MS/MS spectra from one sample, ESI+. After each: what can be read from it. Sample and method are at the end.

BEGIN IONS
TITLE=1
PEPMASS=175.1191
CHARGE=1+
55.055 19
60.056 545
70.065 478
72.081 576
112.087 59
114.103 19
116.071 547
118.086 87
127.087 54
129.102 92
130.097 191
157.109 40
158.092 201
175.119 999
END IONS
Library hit: Arginine; C6H14N4O2; [M+H]+; N=C(N)NCCCC(N)C(=O)O. Observed at 1.3 min.
Annotated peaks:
70.065 C4H8N+
72.081 C4H10N+
112.087 C5H10N3+ loss of CH5NO2
114.103 C5H12N3+ loss of CH3NO2
116.071 C5H10NO2+ from *CCCC(N)C(=O)O
130.097 C5H12N3O+ loss of CH3NO
157.109 C6H13N4O+ loss of H2O
158.092 C6H12N3O2+ loss of NH3
175.119 C6H15N4O2+ precursor

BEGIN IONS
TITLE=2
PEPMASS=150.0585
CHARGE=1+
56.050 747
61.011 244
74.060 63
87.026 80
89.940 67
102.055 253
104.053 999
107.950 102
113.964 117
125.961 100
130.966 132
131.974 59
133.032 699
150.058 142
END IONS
Methionine, C5H11NO2S, [M+H]+, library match (level 2). SMILES CSCCC(N)C(=O)O. Observed at 1.3 min.
Annotated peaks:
56.050 C3H6N+ loss of C2H6O2S
61.011 C2H5S+ loss of C3H7NO2
74.060 C3H8NO+ loss of C2H4OS
87.026 C4H7S+ loss of CH5NO2
102.055 C4H8NO2+ loss of CH4S
104.053 C4H10NS+ loss of CH2O2
133.032 C5H9O2S+ loss of NH3
150.058 C5H12NO2S+ precursor

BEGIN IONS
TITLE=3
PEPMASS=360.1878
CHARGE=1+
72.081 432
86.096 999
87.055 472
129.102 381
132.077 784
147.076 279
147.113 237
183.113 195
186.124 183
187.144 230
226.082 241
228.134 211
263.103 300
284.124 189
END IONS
Ion C14H26N5O6+, likely [M+H]+ of C14H25N5O6; structure open. Observed at 1.3 min.
Ranked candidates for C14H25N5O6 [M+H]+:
Asn-Gln-Val, CC(C)C(NC(=O)C(CCC(N)=O)NC(=O)C(N)CC(N)=O)C(=O)O (49%)
none of these (51%)
Annotated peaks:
72.081 C4H10N+
86.096 C5H12N+
87.055 C3H7N2O+
129.102 C6H13N2O+
132.077 C4H10N3O2+
147.076 C5H11N2O3+
147.113 C6H15N2O2+
183.113 C9H15N2O2+
186.124 C8H16N3O2+
187.144 C9H19N2O2+
226.082 C9H12N3O4+
228.134 C10H18N3O3+
263.103 C13H15N2O4+ loss of CH11N3O2
284.124 C12H18N3O5+ loss of C2H8N2O

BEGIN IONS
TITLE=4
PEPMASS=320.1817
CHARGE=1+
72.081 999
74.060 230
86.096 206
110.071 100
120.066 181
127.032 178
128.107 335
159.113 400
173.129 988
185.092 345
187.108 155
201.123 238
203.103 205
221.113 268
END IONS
Ion C13H26N3O6+, likely [M+H]+ of C13H25N3O6; structure open. Likely class: Polypeptides. Observed at 1.4 min.
Ranked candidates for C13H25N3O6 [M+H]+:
Val-Thr-Thr, CC(C)C(N)C(=O)NC(C(=O)NC(C(=O)O)C(C)O)C(C)O (48%)
none of these (52%)
Annotated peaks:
72.081 C4H10N+
74.060 C3H8NO+
86.096 C5H12N+
110.071 C5H8N3+
120.066 C4H10NO3+
128.107 C7H14NO+
159.113 C7H15N2O2+
173.129 C8H17N2O2+
185.092 C8H13N2O3+
187.108 C8H15N2O3+
201.123 C9H17N2O3+
203.103 C8H15N2O4+
221.113 C8H17N2O5+ loss of C5H9NO

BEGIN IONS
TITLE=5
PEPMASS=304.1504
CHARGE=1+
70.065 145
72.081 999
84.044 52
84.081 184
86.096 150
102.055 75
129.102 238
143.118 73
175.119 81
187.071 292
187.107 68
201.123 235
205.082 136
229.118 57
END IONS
Ion C12H22N3O6+, likely [M+H]+ of C12H21N3O6; structure open. Observed at 1.4 min.
Ranked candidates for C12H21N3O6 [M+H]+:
Val-Glu-Gly, CC(C)C(N)C(=O)NC(CCC(=O)O)C(=O)NCC(=O)O (13%)
none of these (87%)
Annotated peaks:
70.065 C4H8N+
72.081 C4H10N+
84.044 C4H6NO+
84.081 C5H10N+
86.096 C5H12N+
102.055 C4H8NO2+
129.102 C6H13N2O+
143.118 C7H15N2O+
187.071 C7H11N2O4+
187.107 C8H15N2O3+
201.123 C9H17N2O3+
205.082 C7H13N2O5+ loss of C5H9NO
229.118 C10H17N2O4+ loss of C2H5NO2

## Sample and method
Source given for the study: Mammalia
Mass spectrometer: Q Exactive
Study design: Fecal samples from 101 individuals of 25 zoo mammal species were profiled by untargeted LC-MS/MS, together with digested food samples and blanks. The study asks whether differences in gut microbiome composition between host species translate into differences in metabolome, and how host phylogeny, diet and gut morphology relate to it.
Material: in vitro digested food
Method: LC-MS/MS, Q Exactive, DDA
Extract: 50% methanol
Study: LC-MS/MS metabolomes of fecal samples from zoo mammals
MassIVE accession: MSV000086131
